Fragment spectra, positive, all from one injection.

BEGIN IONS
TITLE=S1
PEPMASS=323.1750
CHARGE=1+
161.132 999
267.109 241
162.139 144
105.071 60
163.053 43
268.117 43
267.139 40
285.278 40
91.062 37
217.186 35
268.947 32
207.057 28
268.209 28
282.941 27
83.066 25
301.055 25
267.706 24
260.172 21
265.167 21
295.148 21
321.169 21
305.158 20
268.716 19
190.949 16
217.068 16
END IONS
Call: Fragment formulas: 163.053 C13H7+, 161.132 C12H17+, 105.071 C8H9+. C20H23N2O2+; most likely C20H22N2O2 as [M+H]+. No structure assigned. RT = 6.7 min.
Ranked candidates for C20H22N2O2 [M+H]+: 4-[2-(4-tert-butylphenyl)ethoxy]-1H-quinazolin-2-one, CC(C)(C)c1ccc(CCOc2nc(=O)[nH]c3ccccc23)cc1 0.10; CC(C)(C)c1ccc(CCOc2ncnc3cc(O)ccc23)cc1 (in silico) 0.05; CC(C)(C)c1ccc(CCn2c(=O)[nH]c3ccccc3c2=O)cc1 (in silico) 0.03; something else 0.82

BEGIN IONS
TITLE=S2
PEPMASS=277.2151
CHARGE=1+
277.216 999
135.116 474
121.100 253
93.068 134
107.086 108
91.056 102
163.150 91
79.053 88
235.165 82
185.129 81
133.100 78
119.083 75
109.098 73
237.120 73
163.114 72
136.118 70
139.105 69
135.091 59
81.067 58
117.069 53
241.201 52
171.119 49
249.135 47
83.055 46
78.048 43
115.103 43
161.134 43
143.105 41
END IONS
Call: Fragment formulas: 135.116 C10H15+, 121.100 C9H13+, 93.068 C7H9+. Composition C18H29O2+; not identified further. RT = 6.8 min

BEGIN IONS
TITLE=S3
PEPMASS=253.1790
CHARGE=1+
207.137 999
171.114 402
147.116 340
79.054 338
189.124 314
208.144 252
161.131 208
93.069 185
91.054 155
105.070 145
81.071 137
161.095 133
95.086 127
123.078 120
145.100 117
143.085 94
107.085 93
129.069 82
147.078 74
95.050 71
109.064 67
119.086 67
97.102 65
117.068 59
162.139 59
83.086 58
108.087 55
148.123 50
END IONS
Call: Assigned ions: 207.137 C13H19O2+, 161.131 C12H17+, 147.116 C11H15+, 79.054 C6H7+. Composition C15H25O3+; not identified further. RT = 7.1 min

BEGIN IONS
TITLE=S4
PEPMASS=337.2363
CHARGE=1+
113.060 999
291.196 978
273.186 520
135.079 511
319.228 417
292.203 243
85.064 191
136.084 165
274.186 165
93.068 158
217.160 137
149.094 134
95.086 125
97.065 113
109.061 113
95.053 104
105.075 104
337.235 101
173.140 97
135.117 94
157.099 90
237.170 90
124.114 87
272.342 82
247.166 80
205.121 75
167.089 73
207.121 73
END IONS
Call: Main product ions: 291.196 C18H27O3+, 273.186 C18H25O2+, 113.060 C6H9O2+. Composition C20H33O4+; not identified further. RT = 7.2 min

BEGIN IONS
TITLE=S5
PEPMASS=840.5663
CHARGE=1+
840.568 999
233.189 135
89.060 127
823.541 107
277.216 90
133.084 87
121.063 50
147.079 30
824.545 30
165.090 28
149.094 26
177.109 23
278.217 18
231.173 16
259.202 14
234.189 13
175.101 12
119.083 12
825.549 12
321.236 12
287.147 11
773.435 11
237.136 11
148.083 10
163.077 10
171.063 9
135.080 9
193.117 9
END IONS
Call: Fragments: 823.541 C42H79O15+, 277.216 C18H29O2+, 233.189 C16H25O+, 133.084 C6H13O3+, 121.063 C8H9O+, 89.060 C4H9O2+. C42H82NO15+; most likely C42H78O15 as [M+NH4]+. No structure assigned. RT = 7.5 min.
Ranked candidates for C42H78O15 [M+NH4]+: CCCCCCCCc1ccc(OCCOCCOCCOCCOCCOCCOCCOCCOCCOCCOCCOCCOCCOCCO)cc1 0.18; Triton X-100.14, CC(C)(C)CC(C)(C)c1ccc(OCCOCCOCCOCCOCCOCCOCCOCCOCCOCCOCCOCCOCCOCCO)cc1 0.16; something else 0.66

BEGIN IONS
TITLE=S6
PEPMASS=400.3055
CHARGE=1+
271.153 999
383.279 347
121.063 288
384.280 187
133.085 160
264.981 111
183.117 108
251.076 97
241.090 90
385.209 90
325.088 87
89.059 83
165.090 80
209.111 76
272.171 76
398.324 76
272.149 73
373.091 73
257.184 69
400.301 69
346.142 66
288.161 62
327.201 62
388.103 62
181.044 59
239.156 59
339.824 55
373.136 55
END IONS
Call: Main product ions: 383.279 C22H39O5+, 271.153 C14H23O5+, 183.117 C14H15+, 165.090 C10H13O2+. Composition C22H42NO5+; not identified further. RT = 8.5 min

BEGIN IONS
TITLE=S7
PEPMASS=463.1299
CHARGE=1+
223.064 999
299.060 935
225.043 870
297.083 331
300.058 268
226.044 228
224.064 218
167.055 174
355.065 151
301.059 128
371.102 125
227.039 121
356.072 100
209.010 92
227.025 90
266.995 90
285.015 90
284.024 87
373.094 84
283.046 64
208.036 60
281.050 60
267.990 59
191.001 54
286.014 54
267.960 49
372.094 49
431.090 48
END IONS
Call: Fragment formulas: 355.065 C19H10F3N2O2+, 223.064 C14H8FN2+. Composition C23H22F3N2O3S+; not identified further. RT = 9.2 min

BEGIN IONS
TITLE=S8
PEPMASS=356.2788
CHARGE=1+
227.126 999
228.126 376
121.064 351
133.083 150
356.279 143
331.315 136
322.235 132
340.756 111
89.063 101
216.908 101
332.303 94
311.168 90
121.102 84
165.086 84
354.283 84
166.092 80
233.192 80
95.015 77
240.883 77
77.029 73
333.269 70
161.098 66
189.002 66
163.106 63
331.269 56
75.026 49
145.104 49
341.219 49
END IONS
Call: Composition C20H38NO4+; not identified further. RT = 10.1 min

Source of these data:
Source: Citrus sinensis
MS platform: maXis 4G
Sample: extract: ethanol (100%); material: leaf
Data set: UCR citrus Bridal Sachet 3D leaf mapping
Keywords: citrus, orange, HLB, greening, leaf
Accession: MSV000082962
